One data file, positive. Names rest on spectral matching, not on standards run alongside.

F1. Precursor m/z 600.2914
72.081 5 C4H10N+
81.034 4
84.081 11 C5H10N+
110.096 3
111.044 6 C6H7O2+
112.112 2
114.091 3
119.049 3
144.102 4
147.044 100 C9H7O2+
150.091 30 C9H12NO+
180.102 30 C10H14NO2+
198.112 16 C10H16NO3+
203.118 5 C12H15N2O+
204.102 79 C12H14NO2+
214.107 2
216.123 18 C10H18NO4+
218.117 4 C13H16NO2+
221.128 2
234.134 7 C10H20NO5+
261.160 2
273.160 15 C16H21N2O2+
275.175 18 C16H23N2O2+
292.203 7
370.213 9 C21H28N3O3+
382.212 5 C22H28N3O3+
400.223 7 C22H30N3O4+
418.234 5 C22H32N3O5+ (C9H10O4 lost)
421.215 2
436.245 3
438.240 5
516.248 9 C30H34N3O5+ (CH8O4 lost)
528.248 3
546.256 8
582.275 3
600.288 4 precursor
Best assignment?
Likely formula C31H41N3O9 ([M+H]+, ion C31H42N3O9+). Observed at 3.0 min.
Structure candidates for C31H41N3O9 [M+H]+, most likely first: O=C(C=Cc1ccc(O)cc1)NCCCN(CCCCNCC(=O)C(O)C(O)C(O)CO)C(=O)C=Cc1ccc(O)cc1 (in silico), p=14%; none of these, p=86%

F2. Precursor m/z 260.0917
129.057 1
130.065 1 C9H8N+ (C5H6O4 lost)
144.081 1 C10H10N+ (C4H4O4 lost)
157.052 15 C10H7NO+•
158.060 2 C10H8NO+ (C4H6O3 lost)
170.060 2 C11H8NO+ (C3H6O3 lost)
171.067 1
172.076 3 C11H10NO+ (C3H4O3 lost)
182.060 1 C12H8NO+ (C2H6O3 lost)
185.047 6 C11H7NO2+•
196.039 3
199.062 1
200.070 16 C12H10NO2+ (C2H4O2 lost)
210.055 3 C13H8NO2+ (CH6O2 lost)
211.063 2 C13H9NO2+•
213.042 4 C12H7NO3+•
214.050 6 C12H8NO3+ (C2H6O lost)
227.058 1
228.065 10 C13H10NO3+ (CH4O lost)
229.072 1
232.060 1 C12H10NO4+ (C2H4 lost)
244.062 1
245.068 1
260.092 100 precursor
Annotation?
Likely formula C14H13NO4 ([M+H]+, ion C14H14NO4+). Observed at 3.0 min.

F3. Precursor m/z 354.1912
119.049 7 C8H7O+
130.123 14 C7H16NO+
147.044 10 C9H7O2+
148.133 35 C7H18NO2+
175.039 44 C10H7O3+ (C8H21NO3 lost)
207.065 100 C11H11O4+ (C7H17NO2 lost)
354.193 9 precursor
Which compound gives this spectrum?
The ion is C18H28NO6+. Observed at 3.0 min.

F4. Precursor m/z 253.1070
81.070 4 C6H9+ (C7H8O5 lost)
93.070 4 C7H9+ (C6H8O5 lost)
95.085 6 C7H11+ (C6H6O5 lost)
97.065 2 C6H9O+ (C7H8O4 lost)
105.070 4 C8H9+ (C5H8O5 lost)
107.085 3 C8H11+ (C5H6O5 lost)
111.080 3 C7H11O+ (C6H6O4 lost)
119.086 3 C9H11+ (C4H6O5 lost)
121.065 4 C8H9O+ (C5H8O4 lost)
123.080 7 C8H11O+ (C5H6O4 lost)
125.023 5 C6H5O3+ (C7H12O2 lost)
125.096 2 C8H13O+ (C5H4O4 lost)
133.101 3
139.039 3 C7H7O3+ (C6H10O2 lost)
147.044 3 C9H7O2+ (C4H10O3 lost)
147.117 3 C11H15+ (C2H2O5 lost)
149.060 5 C9H9O2+ (C4H8O3 lost)
151.075 4 C9H11O2+ (C4H6O3 lost)
161.060 3 C10H9O2+ (C3H8O3 lost)
161.096 3 C11H13O+ (C2H4O4 lost)
163.112 3 C11H15O+ (C2H2O4 lost)
165.091 4 C10H13O2+ (C3H4O3 lost)
176.047 7 C10H8O3+•
177.054 3 C10H9O3+ (C3H8O2 lost)
179.070 3 C10H11O3+ (C3H6O2 lost)
185.044 8 C8H9O5+ (C5H8 lost)
189.091 9 C12H13O2+ (CH2O2 + H2O lost)
191.107 8 C12H15O2+ (CH2O3 lost)
193.086 12 C11H13O3+ (C2H4O2 lost)
207.102 13 C12H15O3+ (CH2O2 lost)
209.081 51 C11H13O4+ (C2H4O lost)
211.096 9 C11H15O4+ (C2H2O lost)
225.112 5 C12H17O4+ (CO lost)
235.096 8 C13H15O4+ (H2O lost)
235.169 3
253.107 100 precursor
Which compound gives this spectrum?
The ion is C13H17O5+. Observed at 3.1 min.

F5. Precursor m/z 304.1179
91.054 2
103.054 21 C8H7+
121.065 100 C8H9O+ (C8H9NO4 lost)
124.039 5 C6H6NO2+ (C10H12O3 lost)
131.049 35 C9H7O+ (C7H11NO4 lost)
135.080 8 C9H11O+ (C7H7NO4 lost)
142.050 4
163.075 13 C10H11O2+ (C6H7NO3 lost)
304.118 67 precursor
Best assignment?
The ion is C16H18NO5+. Observed at 3.1 min.

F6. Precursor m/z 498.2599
72.081 5
145.028 23 C9H5O2+
177.055 100 C10H9O3+ feruloyl acylium
234.112 77 C13H16NO3+ from *CCCNC(=O)C=Cc1ccc(O)c(OC)c1
248.128 8
304.203 2
305.186 7 C17H25N2O3+ (C10H11NO3 lost)
322.212 24 C17H28N3O3+ (C10H8O3 lost)
481.233 2
498.260 54 precursor
Identity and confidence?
Neutral formula C27H35N3O6 ([M+H]+); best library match Di-feruloyl-spermidine, SMILES COc1cc(C=CC(=O)NCCCCNCCCNC(=O)C=Cc2ccc(O)c(OC)c2)ccc1O. Observed at 3.2 min.

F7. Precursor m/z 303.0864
55.018 5 C3H3O+
81.034 6 C5H5O+
81.070 18 C6H9+
85.029 8 C4H5O2+
95.049 6 C6H7O+
95.086 17
99.044 7 C5H7O2+
99.080 8
105.070 5 C8H9+ (C8H6O6 lost)
107.049 6 C7H7O+ (C9H8O5 lost)
111.081 5
119.086 8 C9H11+ (C7H4O6 lost)
123.081 11 C8H11O+ (C8H4O5 lost)
127.039 7 C6H7O3+ (C10H8O3 lost)
133.029 6 C8H5O2+ (C8H10O4 lost)
135.081 5 C9H11O+ (C7H4O5 lost)
141.091 6
154.050 6
189.054 8 C11H9O3+ (C5H6O3 lost)
189.073 8
193.049 6 C10H9O4+ (C6H6O2 lost)
219.065 100 C12H11O4+ (C4H4O2 lost)
229.049 8 C13H9O4+ (C3H6O2 lost)
233.081 10 C13H13O4+ (C3H2O2 lost)
241.087 11 C15H13O3+ (CH2O3 lost)
243.065 10 C14H11O4+ (C2H4O2 lost)
249.075 6 C13H13O5+ (C3H2O lost)
257.045 16 C14H9O5+ (C2H6O lost)
257.080 63 C15H13O4+ (CH2O2 lost)
261.075 15 C14H13O5+ (C2H2O lost)
271.060 9 C15H11O5+ (CH4O lost)
275.090 11
285.043 5
285.075 61 C16H13O5+ (H2O lost)
285.185 5
303.085 65 precursor
Annotation?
Likely formula C16H14O6 ([M+H]+, ion C16H15O6+). Observed at 3.2 min.

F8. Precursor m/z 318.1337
91.054 2
103.054 22 C8H7+
121.065 100 C8H9O+ (C9H11NO4 lost)
131.049 31 C9H7O+ (C8H13NO4 lost)
135.080 11 C9H11O+ (C8H9NO4 lost)
138.055 12 C7H8NO2+ (C10H12O3 lost)
156.065 7 C7H10NO3+ (C10H10O2 lost)
163.075 8 C10H11O2+ (C7H9NO3 lost)
303.045 15
318.133 89 precursor
Best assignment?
Likely formula C17H19NO5 ([M+H]+, ion C17H20NO5+). Observed at 3.2 min.

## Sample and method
Source given for the study: environmental samples
Instrument: Q Exactive
This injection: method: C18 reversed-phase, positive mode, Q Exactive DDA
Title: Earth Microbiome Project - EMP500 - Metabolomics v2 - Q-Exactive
